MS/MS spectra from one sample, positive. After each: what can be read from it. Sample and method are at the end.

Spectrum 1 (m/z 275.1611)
72.081 27 C4H10N+
84.045 13 C4H6NO+
86.097 83 C5H12N+
102.055 31 C4H8NO2+
132.102 37 C6H14NO2+
144.066 9 C6H10NO3+
162.076 100 C6H12NO4+
212.092 21 C10H14NO4+
258.132 11
275.159 19 precursor
What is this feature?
C12H23N2O5+; most likely C12H22N2O5 as [M+H]+. No structure assigned. (p = 0.98). Observed at 3.7 min.

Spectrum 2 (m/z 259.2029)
69.071 7 C5H9+
114.092 39 C6H12NO+
129.091 11 C7H13O2+
146.118 33 C7H16NO2+
198.113 11
227.176 5 C12H23N2O2+
241.191 3 C13H25N2O2+
242.175 66 C13H24NO3+
243.179 9
259.202 100 precursor
Annotation?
C13H27N2O3+; most likely C13H26N2O3 as [M+H]+. No structure assigned. Likely class: Fatty Acyls. (p = 0.96). Observed at 3.7 min.
Chance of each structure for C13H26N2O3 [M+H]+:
  methyl 6-(6-aminohexanoylamino)hexanoate, COC(=O)CCCCCNC(=O)CCCCCN (in silico), p=0.21
  other, p=0.79

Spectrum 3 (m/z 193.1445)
57.034 11 C3H5O+
59.050 100 C3H7O+
105.070 10 C8H9+
117.091 8 C6H13O2+
133.065 6
135.081 6
147.081 6
176.071 6
177.128 6
191.107 5
What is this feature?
C9H21O4+; most likely C9H20O4 as [M+H]+. No structure assigned. (p = 0.99). Observed at 3.7 min.

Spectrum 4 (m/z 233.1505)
60.045 23 C2H6NO+
86.097 46 C5H12N+
146.118 100 C7H16NO2+
147.121 8
173.129 44 C8H17N2O2+
189.091 4
201.123 5 C9H17N2O3+
231.113 6
233.150 19 precursor
What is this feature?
C10H21N2O4+; most likely C10H20N2O4 as [M+H]+. No structure assigned. (p = 0.95). Observed at 3.8 min.
Chance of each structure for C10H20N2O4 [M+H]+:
  CCC(C)C(NC(=O)C(N)CO)C(=O)OC (in silico), p=0.12
  other, p=0.88

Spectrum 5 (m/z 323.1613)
124.076 11 C7H10NO+
291.098 15
291.134 25 C15H19N2O4+
293.113 26 C14H17N2O5+
305.150 14 C16H21N2O4+
306.097 11
306.133 30 C16H20NO5+
321.145 17
321.180 15
323.160 100 precursor
Best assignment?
The ion is C16H23N2O5+. (p = 0.98). Observed at 3.8 min.

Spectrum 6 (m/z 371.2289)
89.060 100 C4H9O2+
133.086 64 C6H13O3+
177.112 19 C8H17O4+
371.227 11 precursor
What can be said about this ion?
Best structure, with high confidence: Octaethylene glycol, OCCOCCOCCOCCOCCOCCOCCOCCO (C16H34O9, [M+H]+). (p = 0.91). Observed at 3.8 min.
Chance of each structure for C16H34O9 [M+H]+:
  Octaethylene glycol, OCCOCCOCCOCCOCCOCCOCCOCCO, p=0.91
  other, p=0.09

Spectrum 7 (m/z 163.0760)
79.055 5 C6H7+
91.055 7 C7H7+
105.070 6 C8H9+
107.050 25 C7H7O+
117.070 16 C9H9+
121.065 7 C8H9O+
135.081 23 C9H11O+
145.065 15 C10H9O+
161.096 9
163.075 100 precursor
Which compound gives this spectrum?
The ion is C10H11O2+. (p = 1.00). Observed at 3.8 min.

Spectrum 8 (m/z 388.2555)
89.060 100 C4H9O2+
133.086 77 C6H13O3+
177.112 24 C8H17O4+
221.138 4
327.201 5 C14H31O8+
371.228 52 C16H35O9+
372.232 8
Annotation?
Best structure, with high confidence: Octaethylene glycol, OCCOCCOCCOCCOCCOCCOCCOCCO (C16H34O9, [M+NH4]+). Likely class: Organooxygen compounds. (p = 0.91). Observed at 3.8 min.
Chance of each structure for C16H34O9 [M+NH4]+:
  Octaethylene glycol, OCCOCCOCCOCCOCCOCCOCCOCCO, p=0.91
  other, p=0.09

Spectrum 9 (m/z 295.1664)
219.113 7 C12H15N2O2+
248.128 5 C14H18NO3+
251.139 18 C13H19N2O3+
263.139 13 C14H19N2O3+
276.123 5
277.155 17 C15H21N2O3+
278.102 5
278.139 5 C15H20NO4+
293.151 16
295.165 100 precursor
What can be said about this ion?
The ion is C15H23N2O4+. (p = 1.00). Observed at 3.8 min.

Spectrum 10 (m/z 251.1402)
91.055 12 C7H7+
104.071 6 C4H10NO2+
120.081 100 C8H10N+
121.084 8
158.118 7 C8H16NO2+
219.113 18 C12H15N2O2+
220.097 8 C12H14NO3+
234.113 5 C13H16NO3+
249.158 6
251.139 52 precursor
What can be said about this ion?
The ion is C13H19N2O3+. Likely class: Carboxylic acids and derivatives. (p = 1.00). Observed at 3.8 min.

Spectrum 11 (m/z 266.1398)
234.076 10
234.113 13 C13H16NO3+
248.092 8
248.128 100 C14H18NO3+
249.133 14
252.087 7
264.144 8
264.160 19
264.196 12
266.138 55 precursor
What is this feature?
The ion is C14H20NO4+. (p = 0.96). Observed at 3.8 min.

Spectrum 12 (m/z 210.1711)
57.034 7 C3H5O+
59.050 100 C3H7O+
96.081 11
117.091 29 C6H13O2+
150.092 7
151.076 18
165.091 7
193.086 11
193.144 18 C9H21O4+
208.134 8
Best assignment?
C9H24NO4+; most likely C9H20O4 as [M+NH4]+. No structure assigned. (p = 0.96). Observed at 3.8 min.

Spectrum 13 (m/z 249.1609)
101.060 7 C5H9O2+
156.029 5
161.096 5 C11H13O+
189.091 5 C12H13O2+
190.086 4 C11H12NO2+
204.102 5 C12H14NO2+
230.118 6
231.149 14 C14H19N2O+
232.097 6
249.159 100 precursor
Which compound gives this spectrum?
The ion is C14H21N2O2+. This ion alone may not settle the call. (p = 0.93). Observed at 3.9 min.

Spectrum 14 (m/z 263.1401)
203.070 4 C12H11O3+
203.118 5 C12H15N2O+
204.102 4 C12H14NO2+
231.113 54 C13H15N2O2+
232.116 7
233.092 9 C12H13N2O3+
233.129 5 C13H17N2O2+
246.112 8 C14H16NO3+
261.125 6
263.139 100 precursor
What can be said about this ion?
The ion is C14H19N2O3+. (p = 1.00). Observed at 3.9 min.

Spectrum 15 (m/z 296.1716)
87.045 29 C4H7O2+
89.060 48 C4H9O2+
103.039 100 C4H7O3+
131.070 31 C6H11O3+
133.086 23 C6H13O3+
175.097 18 C8H15O4+
177.112 18 C8H17O4+
251.150 24 C11H23O6+
279.145 57 C12H23O7+
294.206 35
What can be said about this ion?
C12H26NO7+; most likely C12H22O7 as [M+NH4]+. No structure assigned. (p = 0.84). Observed at 3.9 min.
Chance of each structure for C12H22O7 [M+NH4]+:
  1,4,7,10,13,16-hexaoxacyclooctadecan-2-one, O=C1COCCOCCOCCOCCOCCO1, p=0.53
  2-(1,4,7,10,13-pentaoxacyclopentadec-2-yl)acetic acid, O=C(O)CC1COCCOCCOCCOCCO1, p=0.06
  other, p=0.41

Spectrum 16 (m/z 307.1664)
136.076 7 C8H10NO+
206.118 10 C12H16NO2+
246.112 6 C14H16NO3+
247.108 9 C13H15N2O3+
275.103 8
275.139 18 C15H19N2O3+
276.123 7 C15H18NO4+
289.155 23 C16H21N2O3+
305.149 7
307.165 100 precursor
What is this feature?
The ion is C16H23N2O4+. (p = 0.98). Observed at 3.9 min.

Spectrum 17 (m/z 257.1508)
98.061 80 C5H8NO+
99.064 4
184.133 4 C10H18NO2+
197.129 100 C10H17N2O2+
198.132 10
213.091 4
225.123 4 C11H17N2O3+
227.082 6
243.098 8
257.150 84 precursor
Best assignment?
The ion is C12H21N2O4+. (p = 0.98). Observed at 3.9 min.

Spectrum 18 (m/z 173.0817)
67.055 16 C5H7+
85.065 64 C5H9O+
95.050 30 C6H7O+
113.060 47 C6H9O2+
123.044 100 C7H7O2+
127.076 75 C7H11O2+
141.055 17 C7H9O3+
153.091 15
155.070 15 C8H11O3+
159.065 15 C7H11O4+
What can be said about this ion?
The ion is C8H13O4+. (p = 1.00). Observed at 3.9 min.

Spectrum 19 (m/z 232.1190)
85.029 46 C4H5O2+
99.045 55 C5H7O2+
115.039 22 C5H7O3+
137.060 33 C8H9O2+
155.070 60 C8H11O3+
165.055 33 C9H9O3+
183.065 100 C9H11O4+
186.091 37
201.076 37 C9H13O5+
215.092 44 C10H15O5+
Annotation?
C10H18NO5+; most likely C10H14O5 as [M+NH4]+. No structure assigned. (p = 0.99). Observed at 4.0 min.

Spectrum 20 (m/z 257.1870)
100.113 100 C6H14N+
101.116 6
130.086 21 C6H12NO2+
257.186 23 precursor
Annotation?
C13H25N2O3+; most likely C13H24N2O3 as [M+H]+. No structure assigned. (p = 0.96). Observed at 4.0 min.

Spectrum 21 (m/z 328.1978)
59.050 11 C3H7O+
88.040 7
89.060 26 C4H9O2+
117.055 100 C5H9O3+
133.086 19 C6H13O3+
161.081 8 C7H13O4+
177.112 8 C8H17O4+
311.170 30 C13H27O8+
326.159 20
326.195 10
Best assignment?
C13H30NO8+; most likely C13H26O8 as [M+NH4]+. No structure assigned. (p = 0.95). Observed at 4.0 min.
Chance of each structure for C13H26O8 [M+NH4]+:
  O=COCCOCCOCCOCCOCCOCCO, p=0.45
  COC(=O)COCCOCCOCCOCCOCCO, p=0.11
  other, p=0.44

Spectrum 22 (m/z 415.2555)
87.045 6 C4H7O2+
89.060 100 C4H9O2+
90.064 4
133.086 67 C6H13O3+
177.112 18 C8H17O4+
415.252 5 precursor
What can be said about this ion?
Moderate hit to Nonaethylene glycol, OCCOCCOCCOCCOCCOCCOCCOCCOCCO; C18H38O10 as [M+H]+. The formula is firmer than the structure. Observed at 4.0 min.

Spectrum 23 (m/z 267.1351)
60.045 13 C2H6NO+
120.081 54 C8H10N+
180.102 100 C10H14NO2+
181.106 9
206.118 9 C12H16NO2+
207.113 29 C11H15N2O2+
234.112 10
248.128 35
265.155 10
267.134 30 precursor
Best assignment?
C13H19N2O4+; most likely C13H18N2O4 as [M+H]+. No structure assigned. (p = 0.97). Observed at 4.0 min.
Chance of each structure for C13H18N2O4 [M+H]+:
  COC(=O)C(Cc1ccccc1)NC(=O)C(N)CO (in silico), p=0.23
  other, p=0.77

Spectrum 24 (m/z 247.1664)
74.061 44 C3H8NO+
86.097 68 C5H12N+
146.118 100 C7H16NO2+
187.076 15
187.144 26 C9H19N2O2+
189.091 13
201.091 15
228.102 40
229.108 15
247.166 19 precursor
Annotation?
C11H23N2O4+; most likely C11H22N2O4 as [M+H]+. No structure assigned. Likely class: Carboxylic acids and derivatives. (p = 0.97). Observed at 4.0 min.

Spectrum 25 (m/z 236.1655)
114.092 2 C6H12NO+
143.034 3
159.065 2
203.118 3
206.118 1 C12H16NO2+
218.154 17 C14H20NO+
219.158 2
234.149 5
234.185 2
236.164 100 precursor
Which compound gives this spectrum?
C14H22NO2+; most likely C14H21NO2 as [M+H]+. No structure assigned. (p = 0.95). Observed at 4.0 min.

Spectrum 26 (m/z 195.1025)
95.050 68 C6H7O+
99.045 36 C5H7O2+
135.081 65 C9H11O+
136.076 40
149.096 47 C10H13O+
151.076 26 C9H11O2+
167.070 26 C9H11O3+
177.091 67 C11H13O2+
193.086 29
195.102 100 precursor
What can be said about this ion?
The ion is C11H15O3+. (p = 1.00). Observed at 4.0 min.

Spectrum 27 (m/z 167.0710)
84.960 8
93.070 6 C7H9+
107.050 100 C7H7O+
108.053 7
109.065 11 C7H9O+
111.044 19 C6H7O2+
123.081 13 C8H11O+
127.076 13
139.075 12 C8H11O2+
167.070 24 precursor
Identity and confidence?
The ion is C9H11O3+. (p = 1.00). Observed at 4.0 min.

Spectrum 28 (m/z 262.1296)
153.055 41 C8H9O3+
167.070 100 C9H11O3+
168.074 10
201.091 8
213.076 18 C10H13O5+
227.091 51 C11H15O5+
230.081 7
231.113 8
260.165 29
260.200 10
Annotation?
C11H20NO6+; most likely C11H16O6 as [M+NH4]+. No structure assigned. (p = 0.99). Observed at 4.0 min.

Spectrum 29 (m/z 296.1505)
204.102 12 C12H14NO2+
232.097 13 C13H14NO3+
236.128 12 C13H18NO3+
262.108 29 C14H16NO4+
263.110 10
264.123 74 C14H18NO4+
294.133 27
294.169 16
294.207 31
296.149 100 precursor
Which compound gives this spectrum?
C15H22NO5+; most likely C15H21NO5 as [M+H]+. No structure assigned. (p = 0.95). Observed at 4.1 min.

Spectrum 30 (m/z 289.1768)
86.097 36 C5H12N+
101.060 10 C5H9O2+
116.071 17 C5H10NO2+
127.076 17 C7H11O2+
139.112 9 C9H15O+
144.066 28 C6H10NO3+
169.086 75 C9H13O3+
176.092 100 C7H14NO4+
227.128 23 C12H19O4+
289.177 16 precursor
What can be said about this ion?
C13H25N2O5+; most likely C13H24N2O5 as [M+H]+. No structure assigned. Likely class: Carboxylic acids and derivatives. (p = 0.99). Observed at 4.1 min.

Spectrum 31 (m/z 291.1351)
86.097 18 C5H12N+
101.060 13 C5H9O2+
127.076 23 C7H11O2+
139.112 12 C9H15O+
144.066 12 C6H10NO3+
169.086 100 C9H13O3+
176.092 46 C7H14NO4+
227.128 30
274.107 13 C15H16NO4+
291.135 53 precursor
Identity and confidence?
Tentative composition C15H19N2O4+. (p = 0.84). Observed at 4.1 min.

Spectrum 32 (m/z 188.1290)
93.070 14 C7H9+
95.050 6 C6H7O+
107.086 9 C8H11+
111.081 8 C7H11O+
127.076 5 C7H11O2+
135.081 42 C9H11O+
153.091 100 C9H13O2+
154.094 9
155.070 5
171.102 48 C9H15O3+
Identity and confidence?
C9H18NO3+; most likely C9H14O3 as [M+NH4]+. No structure assigned. (p = 0.95). Observed at 4.1 min.
Chance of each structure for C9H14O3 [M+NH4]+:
  5-(4-oxopentyl)oxolan-2-one, CC(=O)CCCC1CCC(=O)O1, p=0.22
  6-(3-oxobutyl)oxan-2-one, CC(=O)CCC1CCCC(=O)O1, p=0.04
  other, p=0.74

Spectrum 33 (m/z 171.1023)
93.070 45 C7H9+
95.050 28 C6H7O+
107.086 38 C8H11+
109.065 22 C7H9O+
109.102 100 C8H13+
111.044 18 C6H7O2+
111.081 28 C7H11O+
127.112 44 C8H15O+
135.081 91 C9H11O+
153.091 84 C9H13O2+
Annotation?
The ion is C9H15O3+. (p = 1.00) May be an in-source fragment of scan 32. Observed at 4.1 min.

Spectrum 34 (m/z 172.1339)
83.086 14 C6H11+
93.070 45 C7H9+
95.050 22 C6H7O+
107.086 38 C8H11+
109.102 100 C8H13+
111.081 27 C7H11O+
125.060 14
127.112 45 C8H15O+
135.081 86
153.091 82
Best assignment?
C9H18NO2+; most likely C9H14O2 as [M+NH4]+. No structure assigned. (p = 0.97). Observed at 4.1 min.

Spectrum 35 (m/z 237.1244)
120.081 100 C8H10N+
159.065 8
163.075 8 C10H11O2+
177.102 48 C10H13N2O+
178.086 10 C10H12NO2+
180.102 91 C10H14NO2+
181.106 8
204.102 21
235.143 8
237.124 19 precursor
Annotation?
C12H17N2O3+; most likely C12H16N2O3 as [M+H]+. No structure assigned. (p = 0.94). Observed at 4.1 min.
Chance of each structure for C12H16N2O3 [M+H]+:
  methyl (2S)-2-[(2-aminoacetyl)amino]-3-phenylpropanoate, COC(=O)C(Cc1ccccc1)NC(=O)CN, p=0.53
  other, p=0.47

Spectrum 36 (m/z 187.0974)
93.070 10 C7H9+
95.050 40 C6H7O+
109.065 10 C7H9O+
127.076 100 C7H11O2+
135.081 28
153.091 72
154.086 12
155.070 22 C8H11O3+
169.086 8 C9H13O3+
171.102 31
What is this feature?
The ion is C9H15O4+. (p = 1.00). Observed at 4.1 min.

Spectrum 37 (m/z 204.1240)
95.050 48 C6H7O+
109.065 7 C7H9O+
125.060 6 C7H9O2+
127.076 100 C7H11O2+
128.079 7
155.070 90 C8H11O3+
156.074 7
160.076 15
169.086 60 C9H13O3+
187.097 11 C9H15O4+
Which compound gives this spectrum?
C9H18NO4+; most likely C9H14O4 as [M+NH4]+. No structure assigned. (p = 0.95). Observed at 4.1 min.

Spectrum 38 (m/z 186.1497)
81.070 13 C6H9+
95.050 38 C6H7O+
95.086 13 C7H11+
123.081 43 C8H11O+
127.076 100 C7H11O2+
153.091 13
154.123 18 C9H16NO+
155.070 23
169.086 16
186.149 24 precursor
Best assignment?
C10H20NO2+; most likely C10H16O2 as [M+NH4]+. No structure assigned. (p = 0.97). Observed at 4.2 min.

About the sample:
Listed for the study as a whole: Synechococcus, environmental samples
Acquired on: Q Exactive HF-X
Preparation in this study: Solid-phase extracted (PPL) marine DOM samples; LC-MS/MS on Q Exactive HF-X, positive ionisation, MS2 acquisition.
Method: positive mode, MS2, Q Exactive HF-X
Project: DOM Interlab-LCMS 2021 - lab 18
